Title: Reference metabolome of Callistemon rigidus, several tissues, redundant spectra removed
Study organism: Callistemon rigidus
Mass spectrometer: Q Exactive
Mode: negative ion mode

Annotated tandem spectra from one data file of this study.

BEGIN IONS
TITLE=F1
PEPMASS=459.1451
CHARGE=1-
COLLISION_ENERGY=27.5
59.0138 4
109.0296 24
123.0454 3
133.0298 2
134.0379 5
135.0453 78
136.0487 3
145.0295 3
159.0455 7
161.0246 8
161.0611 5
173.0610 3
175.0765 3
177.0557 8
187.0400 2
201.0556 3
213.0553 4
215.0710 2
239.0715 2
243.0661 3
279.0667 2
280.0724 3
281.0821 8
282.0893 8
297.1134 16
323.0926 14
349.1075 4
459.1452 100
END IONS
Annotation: C27H23O7-; most likely C27H24O7 as [M-H]-. No structure assigned. Confidence 0.99.
Peak formulas, by exact mass: 459.1452: C27H23O7- precursor | 349.1075: C21H17O5- (C6H6O2 lost) | 323.0926: C19H15O5- (C8H8O2 lost) | 297.1134: C18H17O4- (C9H6O3 lost) | 282.0893: C17H14O4-• | 281.0821: C17H13O4- (C10H10O3 lost) | 243.0661: C14H11O4- | 213.0553: C13H9O3- | 177.0557: C10H9O3- | 173.0610: C11H9O2- | 161.0611: C10H9O2- | 161.0246: C9H5O3- | 159.0455: C10H7O2- | 135.0453: C8H7O2- | 123.0454: C7H7O2- | 109.0296: C6H5O2- | 59.0138: C2H3O2-

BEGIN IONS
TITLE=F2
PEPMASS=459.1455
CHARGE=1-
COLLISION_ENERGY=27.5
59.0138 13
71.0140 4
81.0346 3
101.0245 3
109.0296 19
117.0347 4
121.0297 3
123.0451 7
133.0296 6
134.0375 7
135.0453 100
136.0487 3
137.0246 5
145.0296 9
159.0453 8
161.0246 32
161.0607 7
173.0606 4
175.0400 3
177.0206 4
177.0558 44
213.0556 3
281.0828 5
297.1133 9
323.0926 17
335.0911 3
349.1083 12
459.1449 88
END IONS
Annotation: C27H23O7-; most likely C27H24O7 as [M-H]-. No structure assigned. Confidence 0.99.
Peak formulas, by exact mass: 459.1449: C27H23O7- precursor | 349.1083: C21H17O5- (C6H6O2 lost) | 323.0926: C19H15O5- (C8H8O2 lost) | 297.1133: C18H17O4- (C9H6O3 lost) | 281.0828: C17H13O4- (C10H10O3 lost) | 177.0558: C10H9O3- | 173.0606: C11H9O2- | 161.0607: C10H9O2- | 161.0246: C9H5O3- | 159.0453: C10H7O2- | 145.0296: C9H5O2- | 137.0246: C7H5O3- | 135.0453: C8H7O2- | 133.0296: C8H5O2- | 123.0451: C7H7O2- | 109.0296: C6H5O2- | 59.0138: C2H3O2-

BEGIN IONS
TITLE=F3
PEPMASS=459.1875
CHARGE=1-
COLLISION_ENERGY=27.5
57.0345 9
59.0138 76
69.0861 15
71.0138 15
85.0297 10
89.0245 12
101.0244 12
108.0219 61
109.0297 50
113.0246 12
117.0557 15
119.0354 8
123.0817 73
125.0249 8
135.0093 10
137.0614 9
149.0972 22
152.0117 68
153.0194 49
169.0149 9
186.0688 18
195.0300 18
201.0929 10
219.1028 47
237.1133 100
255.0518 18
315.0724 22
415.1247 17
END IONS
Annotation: Tentative composition C21H31O11-. Confidence 0.85.
Peak formulas, by exact mass: 415.1247: C18H23O11- (C3H8 lost) | 315.0724: C13H15O9- (C8H16O2 lost) | 255.0518: C11H11O7- | 237.1133: C13H17O4- | 219.1028: C13H15O3- | 201.0929: C13H13O2- | 195.0300: C9H7O5- | 186.0688: C12H10O2-• | 169.0149: C7H5O5- | 153.0194: C7H5O4- | 152.0117: C7H4O4-• | 149.0972: C10H13O- | 137.0614: C8H9O2- | 125.0249: C6H5O3- | 123.0817: C8H11O- | 119.0354: C4H7O4- | 117.0557: C5H9O3- | 113.0246: C5H5O3- | 109.0297: C6H5O2- | 108.0219: C6H4O2-• | 101.0244: C4H5O3- | 89.0245: C3H5O3- | 85.0297: C4H5O2- | 71.0138: C3H3O2- | 59.0138: C2H3O2- | 57.0345: C3H5O-

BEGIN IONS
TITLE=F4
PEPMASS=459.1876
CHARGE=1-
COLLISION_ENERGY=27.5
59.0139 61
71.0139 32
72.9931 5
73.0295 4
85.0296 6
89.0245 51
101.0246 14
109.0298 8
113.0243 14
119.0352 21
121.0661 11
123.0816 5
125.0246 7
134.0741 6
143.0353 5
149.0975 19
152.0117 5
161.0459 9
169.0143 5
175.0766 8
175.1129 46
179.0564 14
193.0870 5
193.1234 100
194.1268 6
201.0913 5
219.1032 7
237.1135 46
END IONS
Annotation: Tentative composition C21H31O11-. Confidence 0.71.
Peak formulas, by exact mass: 237.1135: C13H17O4- | 219.1032: C13H15O3- | 193.1234: C12H17O2- | 193.0870: C11H13O3- | 179.0564: C6H11O6- | 175.1129: C12H15O- | 175.0766: C11H11O2- | 169.0143: C7H5O5- | 161.0459: C6H9O5- | 149.0975: C10H13O- | 143.0353: C6H7O4- | 125.0246: C6H5O3- | 123.0816: C8H11O- | 121.0661: C8H9O- | 119.0352: C4H7O4- | 113.0243: C5H5O3- | 109.0298: C6H5O2- | 101.0246: C4H5O3- | 89.0245: C3H5O3- | 85.0296: C4H5O2- | 73.0295: C3H5O2- | 72.9931: C2HO3- | 71.0139: C3H3O2- | 59.0139: C2H3O2-

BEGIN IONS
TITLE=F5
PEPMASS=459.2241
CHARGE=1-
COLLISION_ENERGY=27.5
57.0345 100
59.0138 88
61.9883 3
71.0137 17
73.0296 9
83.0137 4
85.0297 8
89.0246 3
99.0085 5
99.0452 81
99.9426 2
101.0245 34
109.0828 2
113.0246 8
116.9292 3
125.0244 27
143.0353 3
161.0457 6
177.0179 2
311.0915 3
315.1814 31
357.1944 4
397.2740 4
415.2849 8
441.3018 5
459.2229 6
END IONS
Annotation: C22H35O10-; most likely C22H36O10 as [M-H]-. No structure assigned. Likely class: Saccharolipids. Confidence 1.00.
Peak formulas, by exact mass: 459.2229: C22H35O10- precursor | 315.1814: C16H27O6- (C6H8O4 lost) | 161.0457: C6H9O5- | 125.0244: C6H5O3- | 113.0246: C5H5O3- | 101.0245: C4H5O3- | 99.0452: C5H7O2- | 99.0085: C4H3O3- | 85.0297: C4H5O2- | 73.0296: C3H5O2- | 71.0137: C3H3O2- | 59.0138: C2H3O2- | 57.0345: C3H5O-
Chance of each structure for C22H36O10 [M-H]-: C=CC(C)(CCC=C(C)C)OC1OC(COC(=O)CC(C)(O)CC(=O)O)C(O)C(O)C1O (34%) | CC1=CCC(C(C)(C)OC2OC(COC(=O)CC(C)(O)CC(=O)O)C(O)C(O)C2O)CC1 (in silico) (7%) | other (59%)

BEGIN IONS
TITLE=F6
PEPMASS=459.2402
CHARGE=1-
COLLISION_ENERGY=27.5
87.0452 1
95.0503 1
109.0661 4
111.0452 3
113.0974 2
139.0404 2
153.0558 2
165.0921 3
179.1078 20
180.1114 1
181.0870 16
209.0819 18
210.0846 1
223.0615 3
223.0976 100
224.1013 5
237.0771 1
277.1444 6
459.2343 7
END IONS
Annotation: C26H35O7-; most likely C26H36O7 as [M-H]-. No structure assigned. Likely class: Organooxygen compounds. Confidence 0.99.
Peak formulas, by exact mass: 459.2343: C26H35O7- precursor | 277.1444: C16H21O4- (C10H14O3 lost) | 223.0976: C12H15O4- | 209.0819: C11H13O4- | 181.0870: C10H13O3- | 179.1078: C11H15O2- | 109.0661: C7H9O-

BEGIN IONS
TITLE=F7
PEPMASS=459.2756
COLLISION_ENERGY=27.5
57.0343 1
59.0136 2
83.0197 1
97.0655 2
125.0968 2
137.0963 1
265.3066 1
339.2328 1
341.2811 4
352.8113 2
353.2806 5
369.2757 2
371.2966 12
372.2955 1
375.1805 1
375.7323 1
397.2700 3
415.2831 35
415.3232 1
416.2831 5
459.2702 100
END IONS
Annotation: Unknown.

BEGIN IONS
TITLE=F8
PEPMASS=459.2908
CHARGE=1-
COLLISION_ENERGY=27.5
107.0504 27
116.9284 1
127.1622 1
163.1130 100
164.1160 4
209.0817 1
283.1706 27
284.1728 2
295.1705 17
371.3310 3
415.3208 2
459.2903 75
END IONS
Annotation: C31H39O3-; most likely C31H40O3 as [M-H]-. No structure assigned. Likely class: Benzene and substituted derivatives. Confidence 1.00.
Peak formulas, by exact mass: 459.2903: C31H39O3- precursor | 295.1705: C20H23O2- (C11H16O lost) | 283.1706: C19H23O2- (C12H16O lost) | 163.1130: C11H15O- | 107.0504: C7H7O-
Chance of each structure for C31H40O3 [M-H]-: Cc1cc(Cc2cc(C)cc(C(C)(C)C)c2O)c(O)c(Cc2cc(C)cc(C(C)(C)C)c2O)c1 (48%) | CCCCc1cc(C)cc(Cc2cc(C)cc(Cc3cc(C)cc(CCCC)c3O)c2O)c1O (5%) | other (47%)

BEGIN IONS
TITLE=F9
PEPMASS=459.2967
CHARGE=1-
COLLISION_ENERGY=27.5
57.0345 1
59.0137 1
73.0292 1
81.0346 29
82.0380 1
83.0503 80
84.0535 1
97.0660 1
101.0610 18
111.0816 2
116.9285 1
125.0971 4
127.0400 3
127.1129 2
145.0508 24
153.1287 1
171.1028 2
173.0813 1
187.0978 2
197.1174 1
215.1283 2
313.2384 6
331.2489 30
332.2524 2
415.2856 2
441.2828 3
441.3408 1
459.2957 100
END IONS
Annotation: C24H43O8-; most likely C24H44O8 as [M-H]-. No structure assigned. Likely class: Fatty Acyls. Confidence 1.00.
Peak formulas, by exact mass: 459.2957: C24H43O8- precursor | 331.2489: C18H35O5- (C6H8O3 lost) | 313.2384: C18H33O4- (C6H10O4 lost) | 145.0508: C6H9O4- | 125.0971: C8H13O- | 101.0610: C5H9O2- | 83.0503: C5H7O- | 81.0346: C5H5O-

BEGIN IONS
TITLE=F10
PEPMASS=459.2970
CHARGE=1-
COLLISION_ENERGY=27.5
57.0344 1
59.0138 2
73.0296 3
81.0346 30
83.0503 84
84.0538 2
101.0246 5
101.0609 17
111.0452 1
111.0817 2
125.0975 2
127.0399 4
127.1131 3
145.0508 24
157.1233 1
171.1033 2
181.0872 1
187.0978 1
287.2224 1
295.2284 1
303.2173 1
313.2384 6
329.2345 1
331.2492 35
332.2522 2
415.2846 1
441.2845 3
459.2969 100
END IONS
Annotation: C24H43O8-; most likely C24H44O8 as [M-H]-. No structure assigned. Likely class: Fatty Acyls. Confidence 1.00.
Peak formulas, by exact mass: 459.2969: C24H43O8- precursor | 331.2492: C18H35O5- (C6H8O3 lost) | 313.2384: C18H33O4- (C6H10O4 lost) | 145.0508: C6H9O4- | 127.0399: C6H7O3- | 101.0609: C5H9O2- | 101.0246: C4H5O3- | 83.0503: C5H7O- | 81.0346: C5H5O-

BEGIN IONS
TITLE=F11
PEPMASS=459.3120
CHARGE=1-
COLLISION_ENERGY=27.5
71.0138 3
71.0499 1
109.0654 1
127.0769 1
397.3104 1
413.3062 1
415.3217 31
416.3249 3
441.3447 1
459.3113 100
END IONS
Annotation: Ion formula C28H43O5-; adduct and structure open. Likely class: Steroids and steroid derivatives. Confidence 0.99.
Peak formulas, by exact mass: 459.3113: C28H43O5- precursor | 415.3217: C27H43O3- (CO2 lost) | 413.3062: C27H41O3- (CH2O2 lost) | 71.0138: C3H3O2-

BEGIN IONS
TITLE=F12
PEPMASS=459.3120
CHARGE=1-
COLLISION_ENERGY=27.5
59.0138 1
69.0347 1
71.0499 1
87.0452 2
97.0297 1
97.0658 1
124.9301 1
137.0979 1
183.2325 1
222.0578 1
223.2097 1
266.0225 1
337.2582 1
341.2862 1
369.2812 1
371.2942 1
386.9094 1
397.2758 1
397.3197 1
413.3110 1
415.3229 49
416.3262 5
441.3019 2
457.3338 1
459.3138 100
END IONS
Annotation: Ion formula C28H43O5-; adduct and structure open. Likely class: Steroids and steroid derivatives. Confidence 0.99.
Peak formulas, by exact mass: 459.3138: C28H43O5- precursor | 415.3229: C27H43O3- (CO2 lost)

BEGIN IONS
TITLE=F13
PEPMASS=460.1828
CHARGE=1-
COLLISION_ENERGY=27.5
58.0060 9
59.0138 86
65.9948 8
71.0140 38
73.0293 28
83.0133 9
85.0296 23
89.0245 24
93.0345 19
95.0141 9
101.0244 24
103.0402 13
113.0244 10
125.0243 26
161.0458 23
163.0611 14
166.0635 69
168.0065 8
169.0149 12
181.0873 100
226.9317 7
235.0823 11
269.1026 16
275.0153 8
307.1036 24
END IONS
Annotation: Tentative composition C20H30NO11-. Confidence 0.81.
Peak formulas, by exact mass: 307.1036: C12H19O9- (C8H11NO2 lost) | 269.1026: C13H17O6- (C7H13NO5 lost) | 235.0823: C9H15O7- | 181.0873: C10H13O3- | 169.0149: C7H5O5- | 166.0635: C9H10O3-• | 163.0611: C6H11O5- | 161.0458: C6H9O5- | 125.0243: C6H5O3- | 113.0244: C5H5O3- | 103.0402: C4H7O3- | 101.0244: C4H5O3- | 95.0141: C5H3O2- | 93.0345: C6H5O- | 89.0245: C3H5O3- | 85.0296: C4H5O2- | 83.0133: C4H3O2- | 73.0293: C3H5O2- | 71.0140: C3H3O2- | 59.0138: C2H3O2-

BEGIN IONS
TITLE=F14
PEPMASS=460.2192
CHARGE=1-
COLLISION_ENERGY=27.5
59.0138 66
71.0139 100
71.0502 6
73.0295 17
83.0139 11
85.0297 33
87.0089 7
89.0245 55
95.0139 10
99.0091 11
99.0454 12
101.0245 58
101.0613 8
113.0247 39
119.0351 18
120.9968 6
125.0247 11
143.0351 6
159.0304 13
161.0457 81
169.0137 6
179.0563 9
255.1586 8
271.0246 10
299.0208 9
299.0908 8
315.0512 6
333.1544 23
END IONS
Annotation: Tentative composition C21H34NO10-. Confidence 0.82.
Peak formulas, by exact mass: 179.0563: C6H11O6- | 169.0137: C7H5O5- | 161.0457: C6H9O5- | 159.0304: C6H7O5- | 143.0351: C6H7O4- | 125.0247: C6H5O3- | 119.0351: C4H7O4- | 113.0247: C5H5O3- | 101.0613: C5H9O2- | 101.0245: C4H5O3- | 99.0454: C5H7O2- | 99.0091: C4H3O3- | 95.0139: C5H3O2- | 89.0245: C3H5O3- | 87.0089: C3H3O3- | 85.0297: C4H5O2- | 83.0139: C4H3O2- | 73.0295: C3H5O2- | 71.0502: C4H7O- | 71.0139: C3H3O2- | 59.0138: C2H3O2-

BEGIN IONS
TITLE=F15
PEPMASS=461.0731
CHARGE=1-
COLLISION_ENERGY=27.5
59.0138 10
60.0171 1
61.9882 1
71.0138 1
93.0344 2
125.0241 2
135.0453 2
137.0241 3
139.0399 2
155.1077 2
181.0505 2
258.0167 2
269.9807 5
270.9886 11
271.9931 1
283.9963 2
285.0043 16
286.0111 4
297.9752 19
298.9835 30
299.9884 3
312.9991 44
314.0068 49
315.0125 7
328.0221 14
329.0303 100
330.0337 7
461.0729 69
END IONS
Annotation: C21H17O12-; most likely C21H18O12 as [M-H]-. No structure assigned. Confidence 0.99.
Peak formulas, by exact mass: 461.0729: C21H17O12- precursor | 329.0303: C16H9O8- (C5H8O4 lost) | 59.0138: C2H3O2-
Chance of each structure for C21H18O12 [M-H]-: COc1cc2c(=O)oc3c(OC)c(OC4OC(CO)C(O)C4O)cc4c(=O)oc(c1O)c2c34 (19%) | COc1c(O)cc2c(=O)oc3c(OC)c(OC4OCC(O)C(O)C4O)cc4c(=O)oc1c2c34 (13%) | other (68%)

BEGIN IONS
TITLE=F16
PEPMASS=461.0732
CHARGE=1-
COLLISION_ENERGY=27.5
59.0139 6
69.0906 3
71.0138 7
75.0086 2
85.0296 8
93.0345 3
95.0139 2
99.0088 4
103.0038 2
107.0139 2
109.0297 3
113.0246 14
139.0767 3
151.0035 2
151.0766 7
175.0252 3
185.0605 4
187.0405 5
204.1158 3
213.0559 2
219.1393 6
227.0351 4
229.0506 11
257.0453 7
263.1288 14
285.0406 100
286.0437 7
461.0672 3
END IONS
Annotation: Formula C21H18O12, ion [M-H]-. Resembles Kaempferol 3-glucuronide (O=C(O)C1OC(Oc2c(-c3ccc(O)cc3)oc3cc(O)cc(O)c3c2=O)C(O)C(O)C1O) but not peak for peak; possibly an isomer. Belongs to Phenylpropanoids and polyketides > Flavonoids.
Peak formulas, by exact mass: 285.0406: C15H9O6- (C6H8O6 lost) | 257.0453: C14H9O5- | 229.0506: C13H9O4- | 227.0351: C13H7O4- | 213.0559: C13H9O3- | 187.0405: C11H7O3- | 185.0605: C12H9O2- | 175.0252: C6H7O6- | 113.0246: C5H5O3- | 103.0038: C3H3O4- | 99.0088: C4H3O3- | 95.0139: C5H3O2- | 93.0345: C6H5O- | 85.0296: C4H5O2- | 75.0086: C2H3O3- | 71.0138: C3H3O2- | 59.0139: C2H3O2-

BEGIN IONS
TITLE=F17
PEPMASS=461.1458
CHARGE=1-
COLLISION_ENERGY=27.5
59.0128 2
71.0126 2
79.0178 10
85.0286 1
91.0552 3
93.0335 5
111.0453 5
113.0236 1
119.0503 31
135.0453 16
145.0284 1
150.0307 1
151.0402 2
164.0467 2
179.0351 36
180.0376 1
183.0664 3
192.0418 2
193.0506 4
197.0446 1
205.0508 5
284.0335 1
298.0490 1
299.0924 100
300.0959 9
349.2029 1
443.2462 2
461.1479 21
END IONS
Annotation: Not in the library, but it fragments like naringenin-7-O-glucoside (O=C1CC(c2ccc(O)cc2)Oc2cc(OC3OC(CO)C(O)C(O)C3O)cc(O)c21) offset by +28.0313 = +C2H4. So [M-H]- of C23H26O10. The scaffold is a hypothesis.
Peak formulas, by exact mass: 461.1479: C23H25O10- precursor | 299.0924: C17H15O5- (C6H10O5 lost) | 205.0508: C11H9O4- | 193.0506: C10H9O4- | 179.0351: C9H7O4- | 135.0453: C8H7O2- | 119.0503: C8H7O- | 111.0453: C6H7O2- | 91.0552: C7H7-

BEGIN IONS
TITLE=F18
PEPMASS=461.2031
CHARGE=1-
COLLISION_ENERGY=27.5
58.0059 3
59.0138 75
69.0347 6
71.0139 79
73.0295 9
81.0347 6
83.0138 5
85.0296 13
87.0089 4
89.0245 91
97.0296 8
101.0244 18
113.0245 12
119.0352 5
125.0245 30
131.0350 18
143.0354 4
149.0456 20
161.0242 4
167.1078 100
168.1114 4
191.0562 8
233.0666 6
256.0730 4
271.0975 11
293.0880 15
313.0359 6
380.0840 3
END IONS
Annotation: C21H33O11-; most likely C21H34O11 as [M-H]-. No structure assigned. Confidence 0.98.
Peak formulas, by exact mass: 293.0880: C11H17O9- (C10H16O2 lost) | 233.0666: C9H13O7- | 191.0562: C7H11O6- | 167.1078: C10H15O2- | 149.0456: C5H9O5- | 143.0354: C6H7O4- | 131.0350: C5H7O4- | 125.0245: C6H5O3- | 119.0352: C4H7O4- | 113.0245: C5H5O3- | 101.0244: C4H5O3- | 97.0296: C5H5O2- | 89.0245: C3H5O3- | 87.0089: C3H3O3- | 85.0296: C4H5O2- | 83.0138: C4H3O2- | 81.0347: C5H5O- | 73.0295: C3H5O2- | 71.0139: C3H3O2- | 69.0347: C4H5O- | 59.0138: C2H3O2-

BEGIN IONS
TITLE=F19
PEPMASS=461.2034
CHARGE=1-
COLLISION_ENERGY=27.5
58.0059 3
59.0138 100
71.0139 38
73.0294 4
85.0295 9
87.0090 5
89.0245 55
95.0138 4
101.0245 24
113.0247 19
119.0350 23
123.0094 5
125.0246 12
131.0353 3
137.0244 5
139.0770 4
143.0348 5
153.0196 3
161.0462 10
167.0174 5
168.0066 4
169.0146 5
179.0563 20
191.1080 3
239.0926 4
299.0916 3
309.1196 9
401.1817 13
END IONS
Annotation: Ion formula C21H33O11-; adduct and structure open. Confidence 1.00.
Peak formulas, by exact mass: 401.1817: C19H29O9- (C2H4O2 lost) | 309.1196: C12H21O9- (C9H12O2 lost) | 239.0926: C12H15O5- | 179.0563: C6H11O6- | 169.0146: C7H5O5- | 161.0462: C6H9O5- | 143.0348: C6H7O4- | 139.0770: C8H11O2- | 137.0244: C7H5O3- | 125.0246: C6H5O3- | 119.0350: C4H7O4- | 113.0247: C5H5O3- | 101.0245: C4H5O3- | 89.0245: C3H5O3- | 87.0090: C3H3O3- | 85.0295: C4H5O2- | 71.0139: C3H3O2- | 59.0138: C2H3O2-

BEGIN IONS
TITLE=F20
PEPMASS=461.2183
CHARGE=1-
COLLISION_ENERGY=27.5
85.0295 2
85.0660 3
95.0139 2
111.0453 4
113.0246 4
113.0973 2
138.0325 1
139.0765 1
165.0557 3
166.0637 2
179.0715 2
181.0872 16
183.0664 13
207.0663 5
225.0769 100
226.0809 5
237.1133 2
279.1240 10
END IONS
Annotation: C25H33O8-; most likely C25H34O8 as [M-H]-. No structure assigned. Confidence 0.99.
Peak formulas, by exact mass: 279.1240: C15H19O5- (C10H14O3 lost) | 225.0769: C11H13O5- | 207.0663: C11H11O4- | 183.0664: C9H11O4- | 181.0872: C10H13O3- | 113.0246: C5H5O3-
